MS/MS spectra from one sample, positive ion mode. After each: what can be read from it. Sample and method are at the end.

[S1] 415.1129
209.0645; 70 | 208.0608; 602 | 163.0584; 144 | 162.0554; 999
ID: Composition C20H19N2O8+; not identified further. Elutes at 92 s.
Assigned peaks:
208.0608 C10H10NO4+
162.0554 C9H8NO2+

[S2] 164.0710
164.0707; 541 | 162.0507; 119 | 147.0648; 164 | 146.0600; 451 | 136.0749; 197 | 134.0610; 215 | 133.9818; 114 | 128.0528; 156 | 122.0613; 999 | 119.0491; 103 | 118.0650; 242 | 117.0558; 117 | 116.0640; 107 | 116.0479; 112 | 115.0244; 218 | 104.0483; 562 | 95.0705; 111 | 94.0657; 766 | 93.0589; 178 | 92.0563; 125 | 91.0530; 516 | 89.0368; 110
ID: Composition C9H10NO2+; not identified further. Elutes at 167 s.
Assigned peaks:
164.0707 C9H10NO2+ precursor
146.0600 C9H8NO+ (loss of H2O)
136.0749 C8H10NO+ (loss of CO)
134.0610 C8H8NO+ (loss of CH2O)
122.0613 C7H8NO+ (loss of C2H2O)
119.0491 C8H7O+ (loss of CH3NO)
118.0650 C8H8N+ (loss of CH2O2)
104.0483 C7H6N+ (loss of C2H4O2)
94.0657 C6H8N+ (loss of C3H2O2)
91.0530 C7H7+ (loss of C2H3NO2)

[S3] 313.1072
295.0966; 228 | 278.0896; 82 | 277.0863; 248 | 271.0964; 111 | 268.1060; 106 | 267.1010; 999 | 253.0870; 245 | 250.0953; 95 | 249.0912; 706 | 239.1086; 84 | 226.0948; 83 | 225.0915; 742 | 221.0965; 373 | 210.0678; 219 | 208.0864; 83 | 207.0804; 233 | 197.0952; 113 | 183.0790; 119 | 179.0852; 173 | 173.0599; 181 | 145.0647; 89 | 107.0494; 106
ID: Likely formula C18H16O5 ([M+H]+, ion C18H17O5+). Elutes at 222 s.
Assigned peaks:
295.0966 C18H15O4+ (loss of H2O)
277.0863 C18H13O3+ (loss of 2 H2O)
271.0964 C16H15O4+ (loss of C2H2O)
267.1010 C17H15O3+ (loss of CH2O2)
253.0870 C16H13O3+ (loss of C2H4O2)
249.0912 C17H13O2+ (loss of CH2O2 + H2O)
239.1086 C16H15O2+ (loss of C2H2O3)
225.0915 C15H13O2+ (loss of C3H4O3)
221.0965 C16H13O+ (loss of C2H4O4)
207.0804 C15H11O+ (loss of C3H6O4)
197.0952 C14H13O+ (loss of C4H4O4)
183.0790 C13H11O+ (loss of C5H6O4)
179.0852 C14H11+ (loss of C4H6O5)
173.0599 C11H9O2+ (loss of C7H8O3)
145.0647 C10H9O+ (loss of C8H8O4)
107.0494 C7H7O+

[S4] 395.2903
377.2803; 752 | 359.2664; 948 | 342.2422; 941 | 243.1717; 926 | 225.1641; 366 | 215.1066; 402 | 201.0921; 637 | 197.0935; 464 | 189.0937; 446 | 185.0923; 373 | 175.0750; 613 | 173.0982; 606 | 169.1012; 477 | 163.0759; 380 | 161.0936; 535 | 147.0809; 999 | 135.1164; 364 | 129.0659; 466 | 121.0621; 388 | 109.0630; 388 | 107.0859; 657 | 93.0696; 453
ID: Best ion formula, uncertain: C22H39N2O4+. Elutes at 226 s.
Assigned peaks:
377.2803 C22H37N2O3+ (loss of H2O)
359.2664 C22H35N2O2+ (loss of 2 H2O)
342.2422 C22H32NO2+ (loss of 2 H2O + NH3)
243.1717 C12H23N2O3+ (loss of C10H16O)
215.1066 C14H15O2+ (loss of C8H24N2O2)
201.0921 C13H13O2+ (loss of C9H26N2O2)
197.0935 C9H13N2O3+ (loss of C13H26O)
185.0923 C8H13N2O3+
175.0750 C11H11O2+
169.1012 C13H13+
163.0759 C10H11O2+
147.0809 C10H11O+
135.1164 C10H15+
129.0659 C5H9N2O2+
121.0621 C3H9N2O3+
107.0859 C8H11+
93.0696 C7H9+

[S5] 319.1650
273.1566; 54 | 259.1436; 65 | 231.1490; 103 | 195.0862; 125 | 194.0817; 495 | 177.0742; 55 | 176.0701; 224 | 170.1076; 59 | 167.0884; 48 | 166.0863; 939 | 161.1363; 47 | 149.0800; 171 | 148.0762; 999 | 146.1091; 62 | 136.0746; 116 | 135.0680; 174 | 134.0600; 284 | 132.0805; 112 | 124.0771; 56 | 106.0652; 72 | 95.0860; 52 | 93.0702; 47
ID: Likely formula C17H22N2O4 ([M+H]+, ion C17H23N2O4+). Elutes at 231 s.
Assigned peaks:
259.1436 C15H19N2O2+ (loss of C2H4O2)
231.1490 C14H19N2O+ (loss of C3H4O3)
194.0817 C10H12NO3+ (loss of C7H11NO)
176.0701 C10H10NO2+ (loss of C7H13NO2)
166.0863 C9H12NO2+ (loss of C8H11NO2)
148.0762 C9H10NO+ (loss of C8H13NO3)
136.0746 C8H10NO+ (loss of C9H13NO3)
134.0600 C8H8NO+ (loss of C9H15NO3)
132.0805 C9H10N+ (loss of C8H13NO4)
106.0652 C7H8N+
95.0860 C7H11+
93.0702 C7H9+

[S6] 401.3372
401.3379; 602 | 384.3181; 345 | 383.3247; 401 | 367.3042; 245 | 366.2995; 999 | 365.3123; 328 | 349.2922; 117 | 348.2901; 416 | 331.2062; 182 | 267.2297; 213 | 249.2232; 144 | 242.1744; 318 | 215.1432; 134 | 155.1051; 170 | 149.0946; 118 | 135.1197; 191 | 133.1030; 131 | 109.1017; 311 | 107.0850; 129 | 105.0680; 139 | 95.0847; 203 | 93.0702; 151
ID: Likely formula C22H44N2O4 ([M+H]+, ion C22H45N2O4+). Elutes at 274 s.
Assigned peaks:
401.3379 C22H45N2O4+ precursor
383.3247 C22H43N2O3+ (loss of H2O)
366.2995 C22H40NO3+ (loss of H2O + NH3)
348.2901 C22H38NO2+ (loss of 2 H2O + NH3)
267.2297 C17H31O2+ (loss of C5H14N2O2)
242.1744 C13H24NO3+ (loss of C9H21NO)
215.1432 C15H19O+ (loss of C7H26N2O3)
109.1017 C8H13+
107.0850 C8H11+
95.0847 C7H11+
93.0702 C7H9+

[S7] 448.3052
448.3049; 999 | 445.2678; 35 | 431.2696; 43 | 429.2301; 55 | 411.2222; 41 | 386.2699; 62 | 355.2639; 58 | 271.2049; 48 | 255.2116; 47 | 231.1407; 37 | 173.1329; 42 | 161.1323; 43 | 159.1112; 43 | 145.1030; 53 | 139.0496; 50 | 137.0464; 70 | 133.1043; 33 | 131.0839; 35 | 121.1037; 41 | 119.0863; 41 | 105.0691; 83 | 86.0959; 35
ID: Composition C26H42NO5+; not identified further. Elutes at 283 s.
Assigned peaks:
448.3049 C26H42NO5+ precursor
386.2699 C24H36NO3+ (loss of C2H6O2)
355.2639 C24H35O2+ (loss of C2H7NO3)
271.2049 C19H27O+ (loss of C7H15NO4)
255.2116 C19H27+ (loss of C7H15NO5)
173.1329 C13H17+
161.1323 C12H17+
119.0863 C9H11+
105.0691 C8H9+
86.0959 C5H12N+

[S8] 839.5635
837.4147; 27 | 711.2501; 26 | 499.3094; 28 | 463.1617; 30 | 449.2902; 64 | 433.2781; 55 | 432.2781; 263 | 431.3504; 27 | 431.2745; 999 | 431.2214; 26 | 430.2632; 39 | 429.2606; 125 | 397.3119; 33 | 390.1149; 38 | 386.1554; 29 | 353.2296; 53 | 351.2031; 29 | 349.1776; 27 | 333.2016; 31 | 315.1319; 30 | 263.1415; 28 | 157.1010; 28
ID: Composition C48H80NaO10+; not identified further. Elutes at 303 s.

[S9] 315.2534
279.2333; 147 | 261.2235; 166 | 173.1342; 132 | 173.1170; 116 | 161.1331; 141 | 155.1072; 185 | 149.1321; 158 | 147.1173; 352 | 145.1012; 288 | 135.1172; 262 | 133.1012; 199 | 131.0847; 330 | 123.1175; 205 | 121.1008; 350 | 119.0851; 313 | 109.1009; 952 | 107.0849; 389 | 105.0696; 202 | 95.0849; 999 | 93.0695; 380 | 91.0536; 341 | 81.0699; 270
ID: Likely formula C18H34O4 ([M+H]+, ion C18H35O4+). Elutes at 338 s.
Assigned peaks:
279.2333 C18H31O2+ (loss of 2 H2O)
173.1170 C9H17O3+ (loss of C9H18O)
161.1331 C12H17+ (loss of C6H18O4)
155.1072 C9H15O2+ (loss of C9H20O2)
149.1321 C11H17+ (loss of C7H18O4)
147.1173 C11H15+ (loss of C7H20O4)
145.1012 C11H13+ (loss of C7H22O4)
135.1172 C10H15+ (loss of C8H20O4)
133.1012 C10H13+ (loss of C8H22O4)
131.0847 C10H11+ (loss of C8H24O4)
123.1175 C9H15+ (loss of C9H20O4)
121.1008 C9H13+ (loss of C9H22O4)
119.0851 C9H11+ (loss of C9H24O4)
109.1009 C8H13+
107.0849 C8H11+
105.0696 C8H9+
95.0849 C7H11+
93.0695 C7H9+
91.0536 C7H7+
81.0699 C6H9+
Chance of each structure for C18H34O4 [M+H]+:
18-hydroxy-(9,10)-epoxy-octadecanoate, O=C(O)CCCCCCCC1OC1CCCCCCCCO (0.11)
other (0.89)

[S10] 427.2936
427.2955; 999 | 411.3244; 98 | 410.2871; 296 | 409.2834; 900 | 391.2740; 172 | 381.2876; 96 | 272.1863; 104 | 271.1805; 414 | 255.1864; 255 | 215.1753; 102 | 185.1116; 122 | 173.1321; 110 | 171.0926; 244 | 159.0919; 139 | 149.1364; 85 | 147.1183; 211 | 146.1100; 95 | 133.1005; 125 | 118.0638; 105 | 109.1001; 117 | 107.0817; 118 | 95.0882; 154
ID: Composition C26H39N2O3+; not identified further. Elutes at 384 s.
Assigned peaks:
427.2955 C26H39N2O3+ precursor
409.2834 C26H37N2O2+ (loss of H2O)
391.2740 C26H35N2O+ (loss of 2 H2O)
381.2876 C25H37N2O+ (loss of CH2O2)
271.1805 C17H23N2O+ (loss of C9H16O2)
255.1864 C17H23N2+ (loss of C9H16O3)
215.1753 C11H23N2O2+
173.1321 C13H17+
171.0926 C11H11N2+
159.0919 C10H11N2+
133.1005 C10H13+
118.0638 C8H8N+
109.1001 C8H13+
107.0817 C3H11N2O2+

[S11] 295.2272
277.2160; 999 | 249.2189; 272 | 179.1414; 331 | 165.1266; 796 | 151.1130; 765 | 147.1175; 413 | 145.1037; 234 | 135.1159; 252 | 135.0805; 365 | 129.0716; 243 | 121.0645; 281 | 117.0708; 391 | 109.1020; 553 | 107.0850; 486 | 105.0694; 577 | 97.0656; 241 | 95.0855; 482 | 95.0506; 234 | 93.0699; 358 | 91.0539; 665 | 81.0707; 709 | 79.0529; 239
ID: Composition C18H31O3+; not identified further. Elutes at 409 s.
Assigned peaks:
277.2160 C18H29O2+ (loss of H2O)
165.1266 C11H17O+ (loss of C7H14O2)
151.1130 C10H15O+ (loss of C8H16O2)
147.1175 C11H15+ (loss of C7H16O3)
135.1159 C10H15+ (loss of C8H16O3)
135.0805 C9H11O+ (loss of C9H20O2)
121.0645 C8H9O+ (loss of C10H22O2)
117.0708 C9H9+ (loss of C9H22O3)
109.1020 C8H13+ (loss of C10H18O3)
107.0850 C8H11+ (loss of C10H20O3)
105.0694 C8H9+ (loss of C10H22O3)
97.0656 C6H9O+ (loss of C12H22O2)
95.0855 C7H11+
93.0699 C7H9+
91.0539 C7H7+
81.0707 C6H9+

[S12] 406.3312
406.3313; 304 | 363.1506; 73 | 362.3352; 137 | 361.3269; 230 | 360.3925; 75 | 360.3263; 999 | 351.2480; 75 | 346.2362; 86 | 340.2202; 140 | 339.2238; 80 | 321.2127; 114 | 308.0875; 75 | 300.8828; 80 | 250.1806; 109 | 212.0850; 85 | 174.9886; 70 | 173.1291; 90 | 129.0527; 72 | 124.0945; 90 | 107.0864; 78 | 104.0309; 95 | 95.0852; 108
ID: Composition C25H44NO3+; not identified further. Elutes at 510 s.
Assigned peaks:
406.3313 C25H44NO3+ precursor
360.3263 C24H42NO+ (loss of CH2O2)
250.1806 C15H24NO2+ (loss of C10H20O)
107.0864 C8H11+
95.0852 C7H11+

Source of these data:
Source: Mus musculus
Mass spectrometer: maXis
Run details: time: day after treatment: d9; method: C18 reverse phase, positive ESI LC-MS/MS; treatment: drinking water only (control); treatment stage: Post-treatment; material: feces
